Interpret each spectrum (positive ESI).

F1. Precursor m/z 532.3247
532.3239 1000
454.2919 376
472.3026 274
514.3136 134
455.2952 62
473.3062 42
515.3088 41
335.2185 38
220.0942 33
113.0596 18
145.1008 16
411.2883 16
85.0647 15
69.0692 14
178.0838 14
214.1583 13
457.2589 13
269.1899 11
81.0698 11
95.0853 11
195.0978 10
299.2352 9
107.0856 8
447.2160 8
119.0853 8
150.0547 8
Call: Likely formula C28H47NO7 ([M+Na]+, ion C28H47NNaO7+). Estimated probability 0.95. Retention time: 5.6 min.
Peak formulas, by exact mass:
113.0596 = C6H9O2+
145.1008 = C11H13+
220.0942 = C10H15NNaO3+
335.2185 = C18H32NaO4+
411.2883 = C27H39O3+
454.2919 = C26H41NNaO4+ (C2H6O3 lost)
472.3026 = C26H43NNaO5+ (C2H4O2 lost)
514.3136 = C28H45NNaO6+ (H2O lost)
532.3239 = precursor

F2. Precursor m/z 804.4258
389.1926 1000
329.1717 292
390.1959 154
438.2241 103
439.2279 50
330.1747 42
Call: No annotation. Retention time: 5.1 min.

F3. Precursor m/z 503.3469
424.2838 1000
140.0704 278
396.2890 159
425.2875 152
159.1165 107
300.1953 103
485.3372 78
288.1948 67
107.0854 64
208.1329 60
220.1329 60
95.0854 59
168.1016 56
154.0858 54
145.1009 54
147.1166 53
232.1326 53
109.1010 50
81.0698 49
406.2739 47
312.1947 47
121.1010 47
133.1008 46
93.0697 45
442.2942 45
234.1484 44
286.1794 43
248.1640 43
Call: Ion formula C29H47N2O5+; adduct and structure open. Estimated probability 0.94. Retention time: 4.8 min.
Peak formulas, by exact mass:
81.0698 = C6H9+
93.0697 = C7H9+
95.0854 = C7H11+
107.0854 = C8H11+
109.1010 = C8H13+
133.1008 = C10H13+
140.0704 = C7H10NO2+
145.1009 = C11H13+
147.1166 = C11H15+
154.0858 = C8H12NO2+
159.1165 = C12H15+
168.1016 = C9H14NO2+
208.1329 = C12H18NO2+
220.1329 = C13H18NO2+
232.1326 = C14H18NO2+
234.1484 = C14H20NO2+
248.1640 = C15H22NO2+
286.1794 = C18H24NO2+
288.1948 = C18H26NO2+
300.1953 = C19H26NO2+
312.1947 = C20H26NO2+
396.2890 = C26H38NO2+
406.2739 = C27H36NO2+ (C2H11NO3 lost)
424.2838 = C27H38NO3+ (C2H9NO2 lost)
442.2942 = C27H40NO4+ (C2H7NO lost)
485.3372 = C29H45N2O4+ (H2O lost)

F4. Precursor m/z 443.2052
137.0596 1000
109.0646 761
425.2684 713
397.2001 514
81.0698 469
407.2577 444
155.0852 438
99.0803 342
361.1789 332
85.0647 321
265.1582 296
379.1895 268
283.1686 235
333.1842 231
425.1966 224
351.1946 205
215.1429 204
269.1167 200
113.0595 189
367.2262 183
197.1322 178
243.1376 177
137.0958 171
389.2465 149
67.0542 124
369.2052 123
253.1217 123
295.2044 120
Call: Ion formula C25H31O7+; adduct and structure open. Estimated probability 0.99. Retention time: 5.0 min.
Peak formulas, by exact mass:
67.0542 = C5H7+
81.0698 = C6H9+
85.0647 = C5H9O+
99.0803 = C6H11O+
109.0646 = C7H9O+
113.0595 = C6H9O2+
137.0596 = C8H9O2+
137.0958 = C9H13O+
155.0852 = C12H11+
197.1322 = C15H17+
215.1429 = C15H19O+
243.1376 = C16H19O2+
253.1217 = C17H17O2+
265.1582 = C19H21O+
269.1167 = C17H17O3+
283.1686 = C19H23O2+
295.2044 = C21H27O+
333.1842 = C23H25O2+
351.1946 = C23H27O3+ (C2H4O4 lost)
361.1789 = C24H25O3+ (CH6O4 lost)
369.2052 = C23H29O4+ (C2H2O3 lost)
379.1895 = C24H27O4+ (CH2O2 + H2O lost)
397.2001 = C24H29O5+ (CH2O2 lost)
425.1966 = C25H29O6+ (H2O lost)

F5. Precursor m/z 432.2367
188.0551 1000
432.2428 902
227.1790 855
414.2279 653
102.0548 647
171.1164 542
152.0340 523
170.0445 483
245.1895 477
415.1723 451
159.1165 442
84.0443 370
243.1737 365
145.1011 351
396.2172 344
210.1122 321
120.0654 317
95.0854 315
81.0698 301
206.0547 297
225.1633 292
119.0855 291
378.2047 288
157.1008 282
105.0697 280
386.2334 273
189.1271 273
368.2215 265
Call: Unknown. Retention time: 4.0 min.

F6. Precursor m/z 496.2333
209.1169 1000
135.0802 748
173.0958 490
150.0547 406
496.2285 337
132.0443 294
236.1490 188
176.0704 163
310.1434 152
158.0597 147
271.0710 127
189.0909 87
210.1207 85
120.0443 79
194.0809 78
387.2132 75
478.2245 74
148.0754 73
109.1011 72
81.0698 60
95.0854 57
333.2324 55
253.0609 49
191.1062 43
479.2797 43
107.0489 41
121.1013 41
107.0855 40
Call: Likely formula C28H33NO7 ([M+H]+, ion C28H34NO7+). Estimated probability 0.98. Retention time: 5.4 min.
Ranked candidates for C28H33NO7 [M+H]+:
CC(C)(c1ccc(OCC(O)CO)cc1)c1ccc(OCC(O)CNc2ccccc2C(=O)O)cc1 (in silico) 0.22
something else 0.78
Peak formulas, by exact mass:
81.0698 = C6H9+
95.0854 = C7H11+
107.0489 = C7H7O+
107.0855 = C8H11+
109.1011 = C8H13+
120.0443 = C7H6NO+
132.0443 = C8H6NO+
135.0802 = C9H11O+
148.0754 = C9H10NO+
150.0547 = C8H8NO2+
158.0597 = C10H8NO+
173.0958 = C12H13O+
176.0704 = C10H10NO2+
189.0909 = C12H13O2+
191.1062 = C12H15O2+
194.0809 = C10H12NO3+
209.1169 = C12H17O3+
236.1490 = C10H22NO5+
310.1434 = C19H20NO3+
496.2285 = precursor

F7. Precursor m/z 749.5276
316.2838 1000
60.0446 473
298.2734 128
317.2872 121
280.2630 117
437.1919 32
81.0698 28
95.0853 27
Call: Unknown. Retention time: 5.7 min.

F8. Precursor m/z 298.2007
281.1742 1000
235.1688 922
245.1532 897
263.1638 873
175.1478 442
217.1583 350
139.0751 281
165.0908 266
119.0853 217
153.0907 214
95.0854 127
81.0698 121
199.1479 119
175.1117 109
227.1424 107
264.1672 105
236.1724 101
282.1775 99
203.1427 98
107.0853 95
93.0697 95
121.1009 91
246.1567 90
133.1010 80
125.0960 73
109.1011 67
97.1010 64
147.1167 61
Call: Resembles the [M+NH4]+ spectrum of Ambrosic acid (C=C(C(=O)O)C1CC2(C)C(=O)CCC23OC1CC3C, m/z 282.1700); the precursor differs by +CH4. Formula C16H24O4, [M+NH4]+. The link is tentative. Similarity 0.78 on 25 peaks. Retention time: 5.1 min.
Peak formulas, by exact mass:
81.0698 = C6H9+
97.1010 = C7H13+
107.0853 = C8H11+
119.0853 = C9H11+
125.0960 = C8H13O+
133.1010 = C10H13+
147.1167 = C11H15+
175.1478 = C13H19+
199.1479 = C15H19+ (CH9NO4 lost)
203.1427 = C14H19O+ (C2H9NO3 lost)
217.1583 = C15H21O+ (CH7NO3 lost)
227.1424 = C16H19O+ (H9NO3 lost)
235.1688 = C15H23O2+ (CH5NO2 lost)
245.1532 = C16H21O2+ (2 H2O + NH3 lost)
263.1638 = C16H23O3+ (H2O + NH3 lost)
281.1742 = C16H25O4+ (NH3 lost)

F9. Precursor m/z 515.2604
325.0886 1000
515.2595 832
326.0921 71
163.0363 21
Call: Likely formula C27H40O8 ([M+Na]+, ion C27H40NaO8+). Estimated probability 0.97. Retention time: 5.7 min.
Peak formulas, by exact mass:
325.0886 = C13H18NaO8+
515.2595 = precursor

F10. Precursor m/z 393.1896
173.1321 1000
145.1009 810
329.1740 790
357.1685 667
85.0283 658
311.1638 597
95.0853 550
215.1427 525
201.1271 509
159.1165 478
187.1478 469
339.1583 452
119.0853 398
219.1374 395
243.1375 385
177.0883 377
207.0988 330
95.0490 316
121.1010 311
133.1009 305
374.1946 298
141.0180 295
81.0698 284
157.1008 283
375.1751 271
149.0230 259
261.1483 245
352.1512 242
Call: Ion formula C21H29O7+; adduct and structure open. Estimated probability 0.97. Retention time: 4.5 min.
Peak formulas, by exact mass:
81.0698 = C6H9+
85.0283 = C4H5O2+
95.0490 = C6H7O+
95.0853 = C7H11+
119.0853 = C9H11+
133.1009 = C10H13+
141.0180 = C6H5O4+
145.1009 = C11H13+
149.0230 = C8H5O3+
157.1008 = C12H13+
159.1165 = C12H15+
173.1321 = C13H17+
187.1478 = C14H19+
201.1271 = C14H17O+
215.1427 = C15H19O+
219.1374 = C14H19O2+
243.1375 = C16H19O2+
261.1483 = C16H21O3+
311.1638 = C20H23O3+ (CH6O4 lost)
329.1740 = C20H25O4+ (CH2O2 + H2O lost)
339.1583 = C21H23O4+ (3 H2O lost)
352.1512 = C18H24O7+•
357.1685 = C21H25O5+ (2 H2O lost)

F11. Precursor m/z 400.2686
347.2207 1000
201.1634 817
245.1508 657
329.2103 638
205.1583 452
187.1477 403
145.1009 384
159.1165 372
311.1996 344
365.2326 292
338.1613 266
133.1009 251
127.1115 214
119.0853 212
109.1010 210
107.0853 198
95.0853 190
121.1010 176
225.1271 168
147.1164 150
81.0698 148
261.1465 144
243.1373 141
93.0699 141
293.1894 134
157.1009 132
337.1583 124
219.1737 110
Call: Likely formula C21H34O6 ([M+NH4]+, ion C21H38NO6+). Estimated probability 0.94. Retention time: 3.9 min.
Peak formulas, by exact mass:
81.0698 = C6H9+
93.0699 = C7H9+
95.0853 = C7H11+
107.0853 = C8H11+
109.1010 = C8H13+
119.0853 = C9H11+
127.1115 = C8H15O+
133.1009 = C10H13+
145.1009 = C11H13+
147.1164 = C11H15+
157.1009 = C12H13+
159.1165 = C12H15+
187.1477 = C14H19+
201.1634 = C15H21+
205.1583 = C14H21O+
219.1737 = C15H23O+
311.1996 = C21H27O2+ (H11NO4 lost)
329.2103 = C21H29O3+ (H9NO3 lost)
347.2207 = C21H31O4+ (2 H2O + NH3 lost)
365.2326 = C21H33O5+ (H2O + NH3 lost)

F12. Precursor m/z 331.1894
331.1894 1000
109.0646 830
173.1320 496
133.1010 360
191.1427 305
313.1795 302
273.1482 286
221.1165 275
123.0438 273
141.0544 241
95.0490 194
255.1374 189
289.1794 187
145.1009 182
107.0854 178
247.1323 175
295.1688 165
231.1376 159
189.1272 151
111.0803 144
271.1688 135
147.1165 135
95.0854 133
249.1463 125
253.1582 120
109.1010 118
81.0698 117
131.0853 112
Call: Ion formula C20H27O4+; adduct and structure open. Estimated probability 1.00. Retention time: 4.3 min.
Peak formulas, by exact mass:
81.0698 = C6H9+
95.0490 = C6H7O+
95.0854 = C7H11+
107.0854 = C8H11+
109.0646 = C7H9O+
109.1010 = C8H13+
111.0803 = C7H11O+
123.0438 = C7H7O2+
131.0853 = C10H11+
133.1010 = C10H13+
141.0544 = C7H9O3+
145.1009 = C11H13+
147.1165 = C11H15+
173.1320 = C13H17+
189.1272 = C13H17O+
191.1427 = C13H19O+
221.1165 = C13H17O3+
231.1376 = C15H19O2+
247.1323 = C15H19O3+ (C5H8O lost)
253.1582 = C18H21O+ (C2H6O3 lost)
255.1374 = C17H19O2+ (C3H8O2 lost)
271.1688 = C18H23O2+ (C2H4O2 lost)
273.1482 = C17H21O3+ (C3H6O lost)
289.1794 = C18H25O3+ (C2H2O lost)
295.1688 = C20H23O2+ (2 H2O lost)
313.1795 = C20H25O3+ (H2O lost)
331.1894 = precursor

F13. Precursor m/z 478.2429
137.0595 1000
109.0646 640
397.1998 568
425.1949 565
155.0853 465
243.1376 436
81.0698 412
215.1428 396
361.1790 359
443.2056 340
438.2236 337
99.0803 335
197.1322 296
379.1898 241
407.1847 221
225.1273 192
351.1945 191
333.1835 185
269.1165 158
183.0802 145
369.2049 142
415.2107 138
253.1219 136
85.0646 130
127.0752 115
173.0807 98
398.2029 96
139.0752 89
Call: Likely formula C25H32O8 ([M+NH4]+, ion C25H36NO8+). Estimated probability 0.92. Retention time: 5.0 min.
Peak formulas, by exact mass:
81.0698 = C6H9+
85.0646 = C5H9O+
99.0803 = C6H11O+
109.0646 = C7H9O+
127.0752 = C7H11O2+
137.0595 = C8H9O2+
139.0752 = C8H11O2+
155.0853 = C12H11+
173.0807 = C8H13O4+
183.0802 = C13H11O+
197.1322 = C15H17+
215.1428 = C15H19O+
225.1273 = C16H17O+
243.1376 = C16H19O2+
253.1219 = C17H17O2+
269.1165 = C17H17O3+
333.1835 = C23H25O2+
351.1945 = C23H27O3+
361.1790 = C24H25O3+
369.2049 = C23H29O4+
379.1898 = C24H27O4+ (CH9NO4 lost)
397.1998 = C24H29O5+ (CH7NO3 lost)
407.1847 = C25H27O5+ (H9NO3 lost)
415.2107 = C24H31O6+ (CH5NO2 lost)
425.1949 = C25H29O6+ (2 H2O + NH3 lost)
438.2236 = C23H34O8+•
443.2056 = C25H31O7+ (H2O + NH3 lost)

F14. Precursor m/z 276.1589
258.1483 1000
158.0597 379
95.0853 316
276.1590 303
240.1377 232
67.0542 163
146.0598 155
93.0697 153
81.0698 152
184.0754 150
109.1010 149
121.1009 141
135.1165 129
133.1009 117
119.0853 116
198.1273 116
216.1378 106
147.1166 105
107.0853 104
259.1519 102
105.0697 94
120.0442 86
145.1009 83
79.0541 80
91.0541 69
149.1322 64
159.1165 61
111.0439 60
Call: Ion formula C16H22NO3+; adduct and structure open. Estimated probability 0.99. Retention time: 4.8 min.
Peak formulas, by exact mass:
67.0542 = C5H7+
79.0541 = C6H7+
81.0698 = C6H9+
91.0541 = C7H7+
93.0697 = C7H9+
95.0853 = C7H11+
105.0697 = C8H9+
107.0853 = C8H11+
109.1010 = C8H13+
111.0439 = C6H7O2+
119.0853 = C9H11+
120.0442 = C7H6NO+
133.1009 = C10H13+
135.1165 = C10H15+
145.1009 = C11H13+
146.0598 = C9H8NO+
147.1166 = C11H15+
149.1322 = C11H17+
158.0597 = C10H8NO+
159.1165 = C12H15+
198.1273 = C14H16N+ (C2H6O3 lost)
216.1378 = C14H18NO+ (C2H4O2 lost)
240.1377 = C16H18NO+ (2 H2O lost)
258.1483 = C16H20NO2+ (H2O lost)
276.1590 = precursor

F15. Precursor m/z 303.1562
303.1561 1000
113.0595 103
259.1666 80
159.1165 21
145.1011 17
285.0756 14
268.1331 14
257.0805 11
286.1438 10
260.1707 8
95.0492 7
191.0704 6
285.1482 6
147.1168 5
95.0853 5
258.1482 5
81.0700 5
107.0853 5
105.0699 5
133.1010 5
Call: Likely formula C16H24O4 ([M+Na]+, ion C16H24NaO4+). Estimated probability 0.96. Retention time: 5.1 min.
Peak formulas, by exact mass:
81.0700 = C6H9+
95.0492 = C6H7O+
95.0853 = C7H11+
105.0699 = C8H9+
107.0853 = C8H11+
113.0595 = C6H9O2+
133.1010 = C10H13+
145.1011 = C11H13+
147.1168 = C11H15+
159.1165 = C12H15+
191.0704 = C11H11O3+
259.1666 = C15H24NaO2+ (CO2 lost)
303.1561 = precursor

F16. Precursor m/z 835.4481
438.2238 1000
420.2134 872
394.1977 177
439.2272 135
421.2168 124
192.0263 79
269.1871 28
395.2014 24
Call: Unassigned. Retention time: 5.3 min.

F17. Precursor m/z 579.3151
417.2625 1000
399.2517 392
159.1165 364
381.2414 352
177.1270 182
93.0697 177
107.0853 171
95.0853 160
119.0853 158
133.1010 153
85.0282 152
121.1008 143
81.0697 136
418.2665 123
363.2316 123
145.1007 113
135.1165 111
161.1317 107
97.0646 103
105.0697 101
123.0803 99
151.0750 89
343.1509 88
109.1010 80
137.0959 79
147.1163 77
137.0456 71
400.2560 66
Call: Likely formula C31H46O10 ([M+H]+, ion C31H47O10+). Estimated probability 0.93. Retention time: 3.9 min.
Peak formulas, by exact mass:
81.0697 = C6H9+
85.0282 = C4H5O2+
93.0697 = C7H9+
95.0853 = C7H11+
97.0646 = C6H9O+
105.0697 = C8H9+
107.0853 = C8H11+
109.1010 = C8H13+
119.0853 = C9H11+
123.0803 = C8H11O+
133.1010 = C10H13+
135.1165 = C10H15+
137.0959 = C9H13O+
145.1007 = C11H13+
147.1163 = C11H15+
151.0750 = C9H11O2+
159.1165 = C12H15+
161.1317 = C12H17+
177.1270 = C12H17O+
381.2414 = C25H33O3+
399.2517 = C25H35O4+
417.2625 = C25H37O5+

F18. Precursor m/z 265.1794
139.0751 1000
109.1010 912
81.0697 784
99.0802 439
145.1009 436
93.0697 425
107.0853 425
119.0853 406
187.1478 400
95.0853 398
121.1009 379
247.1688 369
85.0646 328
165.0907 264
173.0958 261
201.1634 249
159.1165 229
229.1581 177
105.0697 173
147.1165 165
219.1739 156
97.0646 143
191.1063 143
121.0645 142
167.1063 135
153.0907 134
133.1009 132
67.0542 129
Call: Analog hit: 7-methylidene-10-oxo-4-propan-2-ylundec-5-enoic acid | C=C(C=CC(CCC(=O)O)C(C)C)CCC(C)=O | [M+H]+ | delta +12.0000 | +C. So [M+H]+ of C16H24O3. The scaffold is a hypothesis. Retention time: 3.9 min.
Peak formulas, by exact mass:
67.0542 = C5H7+
81.0697 = C6H9+
85.0646 = C5H9O+
93.0697 = C7H9+
95.0853 = C7H11+
97.0646 = C6H9O+
105.0697 = C8H9+
107.0853 = C8H11+
109.1010 = C8H13+
119.0853 = C9H11+
121.0645 = C8H9O+
133.1009 = C10H13+
139.0751 = C8H11O2+
145.1009 = C11H13+
147.1165 = C11H15+
153.0907 = C9H13O2+
159.1165 = C12H15+
165.0907 = C10H13O2+
187.1478 = C14H19+ (C2H6O3 lost)
191.1063 = C12H15O2+ (C4H10O lost)
201.1634 = C15H21+ (CH2O2 + H2O lost)
229.1581 = C16H21O+ (2 H2O lost)
247.1688 = C16H23O2+ (H2O lost)

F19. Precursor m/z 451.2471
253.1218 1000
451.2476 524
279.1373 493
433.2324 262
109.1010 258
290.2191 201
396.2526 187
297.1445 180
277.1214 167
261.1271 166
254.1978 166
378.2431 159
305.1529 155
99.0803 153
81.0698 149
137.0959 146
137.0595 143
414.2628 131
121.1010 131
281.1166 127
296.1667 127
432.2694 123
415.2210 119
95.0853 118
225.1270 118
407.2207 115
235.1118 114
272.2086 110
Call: Ion formula C28H35O5+; adduct and structure open. Estimated probability 0.98. Retention time: 5.4 min.
Peak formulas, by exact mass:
81.0698 = C6H9+
95.0853 = C7H11+
99.0803 = C6H11O+
109.1010 = C8H13+
137.0595 = C8H9O2+
137.0959 = C9H13O+
225.1270 = C16H17O+
235.1118 = C17H15O+
253.1218 = C17H17O2+
261.1271 = C19H17O+
277.1214 = C19H17O2+
279.1373 = C19H19O2+
281.1166 = C18H17O3+
305.1529 = C21H21O2+
407.2207 = C26H31O4+ (C2H4O lost)
451.2476 = precursor

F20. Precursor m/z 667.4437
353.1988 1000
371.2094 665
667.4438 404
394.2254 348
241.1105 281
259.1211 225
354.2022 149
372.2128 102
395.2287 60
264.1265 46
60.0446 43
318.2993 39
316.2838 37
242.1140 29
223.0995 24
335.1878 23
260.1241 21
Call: Not annotated. Retention time: 5.8 min.

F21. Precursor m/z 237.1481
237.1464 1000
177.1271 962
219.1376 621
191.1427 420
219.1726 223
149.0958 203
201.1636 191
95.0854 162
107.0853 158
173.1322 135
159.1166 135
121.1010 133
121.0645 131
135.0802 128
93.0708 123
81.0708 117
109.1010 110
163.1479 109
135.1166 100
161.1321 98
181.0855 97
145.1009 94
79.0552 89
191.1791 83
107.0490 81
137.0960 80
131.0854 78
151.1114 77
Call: No annotation. Retention time: 4.5 min.

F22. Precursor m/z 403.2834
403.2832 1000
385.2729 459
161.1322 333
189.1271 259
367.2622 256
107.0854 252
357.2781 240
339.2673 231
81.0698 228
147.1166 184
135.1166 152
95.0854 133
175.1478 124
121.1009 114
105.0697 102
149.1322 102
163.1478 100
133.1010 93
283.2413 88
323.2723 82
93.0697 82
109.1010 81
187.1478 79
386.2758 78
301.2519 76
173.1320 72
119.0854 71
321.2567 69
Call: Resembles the [M+H-H2O]+ spectrum of Methyl Deoxycholate (COC(=O)CCC(C)C1CCC2C3CCC4CC(O)CCC4(C)C3CC(O)C12C, m/z 389.3050); the precursor differs by +O -H2. Ion formula C25H39O4+. The link is tentative. Retention time: 5.2 min.
Peak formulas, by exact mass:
81.0698 = C6H9+
93.0697 = C7H9+
95.0854 = C7H11+
105.0697 = C8H9+
107.0854 = C8H11+
109.1010 = C8H13+
119.0854 = C9H11+
133.1010 = C10H13+
135.1166 = C10H15+
147.1166 = C11H15+
149.1322 = C11H17+
161.1322 = C12H17+
163.1478 = C12H19+
173.1320 = C13H17+
175.1478 = C13H19+
187.1478 = C14H19+
189.1271 = C13H17O+
321.2567 = C24H33+ (CH6O4 lost)
339.2673 = C24H35O+ (CH2O2 + H2O lost)
357.2781 = C24H37O2+ (CH2O2 lost)
385.2729 = C25H37O3+ (H2O lost)
403.2832 = precursor

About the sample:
Organism or sample type: Alternaria
Mass spectrometer: Q Exactive
Preparation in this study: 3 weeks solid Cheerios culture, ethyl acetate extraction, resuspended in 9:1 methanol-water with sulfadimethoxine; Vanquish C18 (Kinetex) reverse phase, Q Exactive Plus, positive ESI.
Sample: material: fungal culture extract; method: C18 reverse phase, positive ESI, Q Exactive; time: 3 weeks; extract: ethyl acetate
Title: Chemical and Genetic Fungal Diversity
Tags: LCMS, ALTERNARIA
Repository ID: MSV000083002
